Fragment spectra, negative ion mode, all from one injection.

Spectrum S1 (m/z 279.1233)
**S 25-100%** 235.1334 [C14H19O3-], 279.1241 [C15H19O5- precursor]
**M 5-25%** 134.8934, 135.8939, 148.9485, 164.9263, 191.1416
**W 0-5%** 72.9211, 136.8906, 243.7894, 275.1297
Identity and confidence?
Likely formula C15H20O5 ([M-H]-, ion C15H19O5-). (p = 0.98).
Structure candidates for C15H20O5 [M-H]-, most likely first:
CC12CCC(C(=CC(CC(=O)O)C(=O)O)C1=O)C2(C)C, p=0.09
Koningic acid, CC(C)C1CCC2(CO2)C2C(=O)OCC(C(=O)O)=CC12, p=0.09
C=C1C(=O)OC2C1CCC(C)C1(CCC(=O)O1)C2(C)O, p=0.05
not listed, p=0.77

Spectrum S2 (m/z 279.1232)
**S 25-100%** 191.1428, 235.1332 [C14H19O3-]
**M 5-25%** 94.9236
**W 0-5%** 56.0286, 92.9267, 136.9201, 149.0955, 175.1118
What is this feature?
Likely formula C15H20O5 ([M-H]-, ion C15H19O5-). (p = 0.99).
Structure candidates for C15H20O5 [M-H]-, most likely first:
Koningic acid, CC(C)C1CCC2(CO2)C2C(=O)OCC(C(=O)O)=CC12, p=0.18
CC12CCC(C(=CC(CC(=O)O)C(=O)O)C1=O)C2(C)C, p=0.07
not listed, p=0.75

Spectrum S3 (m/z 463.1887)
**S 25-100%** 209.0006 [C10H6ClO3-], 264.0559 [C14H13ClO3-•], 403.1672 [C23H28ClO4-]
**M 5-25%** 121.1254, 166.1788, 364.2127, 401.4883
Annotation?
The ion is C25H32ClO6-. Likely class: Organooxygen compounds. (p = 1.00).

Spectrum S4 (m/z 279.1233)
**S 25-100%** 235.1331 [C14H19O3-]
**M 5-25%** 92.9262, 94.9232, 191.1425, 279.1228 [C15H19O5- precursor]
**W 0-5%** 51.8968, 149.0968, 208.0632, 250.0360
Identity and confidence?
Likely formula C15H20O5 ([M-H]-, ion C15H19O5-). (p = 0.99).
Structure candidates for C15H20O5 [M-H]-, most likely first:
Koningic acid, CC(C)C1CCC2(CO2)C2C(=O)OCC(C(=O)O)=CC12, p=0.18
CC12CCC(C(=CC(CC(=O)O)C(=O)O)C1=O)C2(C)C, p=0.07
not listed, p=0.75

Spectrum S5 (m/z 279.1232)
**S 25-100%** 191.1423, 235.1334 [C14H19O3-]
**M 5-25%** 66.9893, 73.8985, 175.1115, 271.7990
Which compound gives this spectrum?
Likely formula C15H20O5 ([M-H]-, ion C15H19O5-). (p = 0.99).
Structure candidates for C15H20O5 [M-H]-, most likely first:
Koningic acid, CC(C)C1CCC2(CO2)C2C(=O)OCC(C(=O)O)=CC12, p=0.12
CC12CCC(C(=CC(CC(=O)O)C(=O)O)C1=O)C2(C)C, p=0.05
not listed, p=0.83

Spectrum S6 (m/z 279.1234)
**S 25-100%** 191.1428, 235.1336 [C14H19O3-]
**M 5-25%** 149.0961, 175.1120 [C12H15O-]
**W 0-5%** 63.9935
What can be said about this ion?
Likely formula C15H20O5 ([M-H]-, ion C15H19O5-). (p = 1.00).
Structure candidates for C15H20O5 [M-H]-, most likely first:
Koningic acid, CC(C)C1CCC2(CO2)C2C(=O)OCC(C(=O)O)=CC12, p=0.12
CC12CCC(C(=CC(CC(=O)O)C(=O)O)C1=O)C2(C)C, p=0.05
not listed, p=0.83

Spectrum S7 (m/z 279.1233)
**S 25-100%** 191.1426, 235.1334 [C14H19O3-]
**M 5-25%** 134.8933, 135.8937, 279.1217 [C15H19O5- precursor]
**W 0-5%** 164.9260
Which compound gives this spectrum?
Likely formula C15H20O5 ([M-H]-, ion C15H19O5-). (p = 0.99).
Structure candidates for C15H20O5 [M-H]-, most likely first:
CC12CCC(C(=CC(CC(=O)O)C(=O)O)C1=O)C2(C)C, p=0.09
Koningic acid, CC(C)C1CCC2(CO2)C2C(=O)OCC(C(=O)O)=CC12, p=0.09
C=C1C(=O)OC2C1CCC(C)C1(CCC(=O)O1)C2(C)O, p=0.05
not listed, p=0.77

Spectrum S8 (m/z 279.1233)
**S 25-100%** 235.1333 [C14H19O3-]
**M 5-25%** 98.9469, 134.8929, 135.8936, 136.8898, 156.0035, 175.1120 [C12H15O-], 191.1429, 242.7930, 279.1234 [C15H19O5- precursor]
**W 0-5%** 57.0646, 164.9266, 165.8453, 167.1653
Annotation?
Likely formula C15H20O5 ([M-H]-, ion C15H19O5-). (p = 0.98).
Structure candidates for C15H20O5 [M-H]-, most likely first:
CC12CCC(C(=CC(CC(=O)O)C(=O)O)C1=O)C2(C)C, p=0.09
Koningic acid, CC(C)C1CCC2(CO2)C2C(=O)OCC(C(=O)O)=CC12, p=0.09
C=C1C(=O)OC2C1CCC(C)C1(CCC(=O)O1)C2(C)O, p=0.05
not listed, p=0.77

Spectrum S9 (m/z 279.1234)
**S 25-100%** 235.1331 [C14H19O3-], 279.1243 [C15H19O5- precursor]
**M 5-25%** 164.9265, 191.1429
**W 0-5%** 51.0415, 108.8588, 148.9483, 178.0989, 217.7450
Best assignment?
Likely formula C15H20O5 ([M-H]-, ion C15H19O5-). (p = 0.92).
Structure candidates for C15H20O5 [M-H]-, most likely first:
Koningic acid, CC(C)C1CCC2(CO2)C2C(=O)OCC(C(=O)O)=CC12, p=0.16
not listed, p=0.84

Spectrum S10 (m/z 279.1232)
**S 25-100%** 235.1334 [C14H19O3-]
**M 5-25%** 191.1433 [C13H19O-], 279.1228 [C15H19O5- precursor]
**W 0-5%** 59.9074, 68.0430, 73.9960, 127.8651, 147.0765, 217.7474, 228.8378
What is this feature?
Likely formula C15H20O5 ([M-H]-, ion C15H19O5-). (p = 0.94).
Structure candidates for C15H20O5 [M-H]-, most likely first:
Koningic acid, CC(C)C1CCC2(CO2)C2C(=O)OCC(C(=O)O)=CC12, p=0.16
not listed, p=0.84

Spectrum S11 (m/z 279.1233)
**S 25-100%** 149.0955, 175.1115, 191.1431 [C13H19O-], 235.1337 [C14H19O3-]
**M 5-25%** 120.9537, 189.1279 [C13H17O-], 234.9837
Best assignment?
Likely formula C15H20O5 ([M-H]-, ion C15H19O5-). Likely class: Prenol lipids. (p = 0.98).
Structure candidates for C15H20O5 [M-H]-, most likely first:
Koningic acid, CC(C)C1CCC2(CO2)C2C(=O)OCC(C(=O)O)=CC12, p=0.19
CC12CCC(C(=CC(CC(=O)O)C(=O)O)C1=O)C2(C)C, p=0.14
not listed, p=0.67
